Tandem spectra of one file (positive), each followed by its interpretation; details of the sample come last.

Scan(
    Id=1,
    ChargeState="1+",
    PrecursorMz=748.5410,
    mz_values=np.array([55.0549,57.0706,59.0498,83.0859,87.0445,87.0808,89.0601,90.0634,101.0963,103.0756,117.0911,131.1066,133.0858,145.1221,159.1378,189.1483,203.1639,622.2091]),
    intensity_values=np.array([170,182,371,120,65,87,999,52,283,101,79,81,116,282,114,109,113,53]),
    assignment=["C4H7+","C4H9+","C3H7O+","C6H11+","C4H7O2+","C5H11O+","C4H9O2+","","C6H13O+","C5H11O2+","C6H13O2+","C7H15O2+","C6H13O3+","C8H17O2+","C9H19O2+","C10H21O3+","C11H23O3+",""]
)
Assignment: Likely formula C36H74O14 ([M+NH4]+, ion C36H78NO14+). Class: Organooxygen compounds. Elutes at 4.7 min.

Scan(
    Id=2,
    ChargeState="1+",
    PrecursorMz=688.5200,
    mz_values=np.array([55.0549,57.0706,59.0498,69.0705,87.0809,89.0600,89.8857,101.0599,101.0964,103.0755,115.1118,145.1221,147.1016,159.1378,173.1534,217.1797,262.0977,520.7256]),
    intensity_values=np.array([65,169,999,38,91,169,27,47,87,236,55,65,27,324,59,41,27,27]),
    assignment=["C4H7+","C4H9+","C3H7O+","","C5H11O+","C4H9O2+","","C5H9O2+","C6H13O+","C5H11O2+","C7H15O+","C8H17O2+","","C9H19O2+","C10H21O2+","C12H25O3+","",""]
)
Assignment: Likely formula C34H70O12 ([M+NH4]+, ion C34H74NO12+). Class: Organooxygen compounds. Elutes at 5.3 min.

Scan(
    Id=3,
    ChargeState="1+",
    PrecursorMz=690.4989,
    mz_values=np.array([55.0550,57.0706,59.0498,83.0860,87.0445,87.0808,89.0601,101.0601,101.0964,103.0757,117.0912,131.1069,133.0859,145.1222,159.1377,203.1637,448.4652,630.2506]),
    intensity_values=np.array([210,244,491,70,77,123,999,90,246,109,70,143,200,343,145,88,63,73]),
    assignment=["C4H7+","C4H9+","C3H7O+","C6H11+","C4H7O2+","C5H11O+","C4H9O2+","C5H9O2+","C6H13O+","C5H11O2+","C6H13O2+","C7H15O2+","C6H13O3+","C8H17O2+","C9H19O2+","C11H23O3+","",""]
)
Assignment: Likely formula C33H68O13 ([M+NH4]+, ion C33H72NO13+). Class: Organooxygen compounds. Elutes at 4.5 min.

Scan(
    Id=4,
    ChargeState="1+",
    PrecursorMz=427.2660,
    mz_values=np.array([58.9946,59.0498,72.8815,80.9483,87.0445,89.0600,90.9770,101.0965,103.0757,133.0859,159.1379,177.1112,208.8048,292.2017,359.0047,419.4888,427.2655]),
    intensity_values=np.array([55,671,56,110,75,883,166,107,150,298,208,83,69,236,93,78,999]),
    assignment=["","C3H7O+","","","C4H7O2+","C4H9O2+","","C6H13O+","C5H11O2+","C6H13O3+","C9H19O2+","C8H17O4+","","","","","C21H40NaO7+ (precursor)"]
)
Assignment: Likely formula C21H40O7 ([M+Na]+, ion C21H40NaO7+). This ion alone may not settle the call. Elutes at 3.9 min.

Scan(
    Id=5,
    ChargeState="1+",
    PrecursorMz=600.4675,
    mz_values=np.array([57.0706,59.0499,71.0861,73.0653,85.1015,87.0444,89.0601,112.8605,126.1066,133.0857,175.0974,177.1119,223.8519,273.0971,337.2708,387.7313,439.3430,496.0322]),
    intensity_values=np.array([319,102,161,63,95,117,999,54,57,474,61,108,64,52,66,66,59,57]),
    assignment=["C4H9+","C3H7O+","C5H11+","C4H9O+","C6H13+","C4H7O2+","C4H9O2+","","","C6H13O3+","C8H15O4+","C8H17O4+","","","","","",""]
)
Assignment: [M+NH4]+ of C30H62O10: Polidocanol, CCCCCCCCCCCCOCCOCCOCCOCCOCCOCCOCCOCCOCCO, or an isomer much like it. Class: Organooxygen compounds. Elutes at 5.9 min.
Ranked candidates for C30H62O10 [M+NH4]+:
0.91 Polidocanol, CCCCCCCCCCCCOCCOCCOCCOCCOCCOCCOCCOCCOCCO
0.09 none of these

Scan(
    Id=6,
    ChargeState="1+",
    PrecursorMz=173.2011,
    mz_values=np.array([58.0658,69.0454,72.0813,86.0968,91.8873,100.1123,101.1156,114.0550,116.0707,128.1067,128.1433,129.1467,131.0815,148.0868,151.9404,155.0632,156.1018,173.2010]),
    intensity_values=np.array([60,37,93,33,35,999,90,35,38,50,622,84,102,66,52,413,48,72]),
    assignment=["C3H8N+","","C4H10N+","","","C6H14N+","","","","","C8H18N+","","","","","","","C10H25N2+ (precursor)"]
)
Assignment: Likely formula C10H24N2 ([M+H]+, ion C10H25N2+). Class: Organonitrogen compounds. Elutes at 8.3 min.

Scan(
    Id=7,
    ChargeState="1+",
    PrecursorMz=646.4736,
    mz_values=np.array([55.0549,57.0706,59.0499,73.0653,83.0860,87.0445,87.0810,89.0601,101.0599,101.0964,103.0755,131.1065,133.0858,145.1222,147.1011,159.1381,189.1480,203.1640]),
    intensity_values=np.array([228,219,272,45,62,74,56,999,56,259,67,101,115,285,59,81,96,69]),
    assignment=["C4H7+","C4H9+","C3H7O+","C4H9O+","C6H11+","C4H7O2+","C5H11O+","C4H9O2+","C5H9O2+","C6H13O+","C5H11O2+","C7H15O2+","C6H13O3+","C8H17O2+","C7H15O3+","C9H19O2+","C10H21O3+","C11H23O3+"]
)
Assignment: Likely formula C31H64O12 ([M+NH4]+, ion C31H68NO12+). Class: Organooxygen compounds. Elutes at 4.5 min.

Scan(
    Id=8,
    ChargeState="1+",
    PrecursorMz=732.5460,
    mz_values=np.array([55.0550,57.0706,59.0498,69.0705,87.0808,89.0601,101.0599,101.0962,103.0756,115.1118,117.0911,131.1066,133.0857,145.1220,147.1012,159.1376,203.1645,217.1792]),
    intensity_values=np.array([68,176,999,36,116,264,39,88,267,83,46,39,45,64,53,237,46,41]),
    assignment=["C4H7+","C4H9+","C3H7O+","","C5H11O+","C4H9O2+","","C6H13O+","C5H11O2+","C7H15O+","C6H13O2+","","C6H13O3+","C8H17O2+","C7H15O3+","C9H19O2+","C11H23O3+","C12H25O3+"]
)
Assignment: Likely formula C36H74O13 ([M+NH4]+, ion C36H78NO13+). Class: Organooxygen compounds. Elutes at 5.3 min.

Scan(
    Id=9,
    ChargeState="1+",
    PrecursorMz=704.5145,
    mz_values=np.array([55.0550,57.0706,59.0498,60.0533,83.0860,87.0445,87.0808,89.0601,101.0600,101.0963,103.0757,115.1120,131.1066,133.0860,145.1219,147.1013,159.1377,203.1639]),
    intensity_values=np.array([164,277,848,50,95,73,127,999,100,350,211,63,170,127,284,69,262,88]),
    assignment=["C4H7+","C4H9+","C3H7O+","","C6H11+","C4H7O2+","C5H11O+","C4H9O2+","C5H9O2+","C6H13O+","C5H11O2+","C7H15O+","C7H15O2+","C6H13O3+","C8H17O2+","C7H15O3+","C9H19O2+","C11H23O3+"]
)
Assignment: Likely formula C34H70O13 ([M+NH4]+, ion C34H74NO13+). Class: Organooxygen compounds. Elutes at 4.7 min.

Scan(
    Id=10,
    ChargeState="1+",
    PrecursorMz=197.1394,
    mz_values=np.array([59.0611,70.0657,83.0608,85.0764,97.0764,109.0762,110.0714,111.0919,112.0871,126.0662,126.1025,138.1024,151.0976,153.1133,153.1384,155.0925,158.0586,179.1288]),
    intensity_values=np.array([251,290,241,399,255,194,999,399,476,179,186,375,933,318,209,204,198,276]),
    assignment=["C2H7N2+","C4H8N+","C4H7N2+","C4H9N2+","C5H9N2+","C6H9N2+","C5H8N3+","C6H11N2+","C5H10N3+","C5H8N3O+","C6H12N3+","C7H12N3+","C7H11N4+","C7H13N4+","","C6H11N4O+","","C9H15N4+"]
)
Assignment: The ion is C9H17N4O+. This ion alone may not settle the call. Elutes at 7.8 min.

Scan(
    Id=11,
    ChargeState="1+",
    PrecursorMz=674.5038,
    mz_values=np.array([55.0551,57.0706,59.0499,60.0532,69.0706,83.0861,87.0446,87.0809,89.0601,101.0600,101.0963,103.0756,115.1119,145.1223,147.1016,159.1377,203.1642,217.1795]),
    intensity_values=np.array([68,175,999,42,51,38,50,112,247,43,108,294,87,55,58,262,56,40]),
    assignment=["C4H7+","C4H9+","C3H7O+","","C5H9+","","C4H7O2+","C5H11O+","C4H9O2+","C5H9O2+","C6H13O+","C5H11O2+","C7H15O+","C8H17O2+","C7H15O3+","C9H19O2+","C11H23O3+",""]
)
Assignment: Likely formula C33H68O12 ([M+NH4]+, ion C33H72NO12+). Class: Organooxygen compounds. Elutes at 5.1 min.

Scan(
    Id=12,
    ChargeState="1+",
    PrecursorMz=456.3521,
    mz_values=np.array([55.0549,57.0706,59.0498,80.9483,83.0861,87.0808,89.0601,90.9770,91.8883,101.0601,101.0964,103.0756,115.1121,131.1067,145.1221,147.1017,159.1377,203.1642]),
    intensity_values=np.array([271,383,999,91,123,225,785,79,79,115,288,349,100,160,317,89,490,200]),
    assignment=["C4H7+","C4H9+","C3H7O+","","C6H11+","C5H11O+","C4H9O2+","","","C5H9O2+","C6H13O+","C5H11O2+","C7H15O+","C7H15O2+","C8H17O2+","C7H15O3+","C9H19O2+","C11H23O3+"]
)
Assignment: Likely formula C22H46O8 ([M+NH4]+, ion C22H50NO8+). Class: Organooxygen compounds. Elutes at 4.3 min.

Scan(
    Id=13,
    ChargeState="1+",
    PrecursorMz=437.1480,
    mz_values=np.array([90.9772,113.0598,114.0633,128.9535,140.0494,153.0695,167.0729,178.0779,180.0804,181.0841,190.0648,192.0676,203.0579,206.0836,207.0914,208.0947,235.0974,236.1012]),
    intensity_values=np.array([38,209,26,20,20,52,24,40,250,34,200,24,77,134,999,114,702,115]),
    assignment=["","","","","C10H6N+","C12H9+","","","C13H10N+","","C14H8N+","","C8H12ClN2O2+ (piece *n1c(CCCC)nc(Cl)c1C(=O)O)","C14H10N2+•","C14H11N2+","","C14H11N4+ (piece *Cc1ccc(-c2ccccc2-c2nn[nH]n2)cc1)",""]
)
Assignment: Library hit: Losartan carboxylic acid; C22H21ClN6O2; [M+H]+; CCCCc1nc(Cl)c(C(=O)O)n1Cc1ccc(-c2ccccc2-c2nn[nH]n2)cc1. Compound class: Benzene and substituted derivatives. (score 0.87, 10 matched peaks). Elutes at 4.3 min.

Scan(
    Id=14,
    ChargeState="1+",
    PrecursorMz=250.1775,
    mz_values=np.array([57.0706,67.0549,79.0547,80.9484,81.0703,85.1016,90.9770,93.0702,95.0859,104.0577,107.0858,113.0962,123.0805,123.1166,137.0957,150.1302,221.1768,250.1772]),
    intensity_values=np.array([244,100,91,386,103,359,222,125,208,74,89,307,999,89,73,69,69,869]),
    assignment=["C4H9+","C5H7+","C6H7+","","C6H9+","C6H13+","","C7H9+","C7H11+","","C8H11+","C7H13O+","C8H11O+","C9H15+","C9H13O+","","","C13H25NNaO2+ (precursor)"]
)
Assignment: The ion is C13H25NNaO2+. This ion alone may not settle the call. Elutes at 5.6 min.

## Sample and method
Source: Homo sapiens
Instrument: Q Exactive
Run details: material: blood plasma
Data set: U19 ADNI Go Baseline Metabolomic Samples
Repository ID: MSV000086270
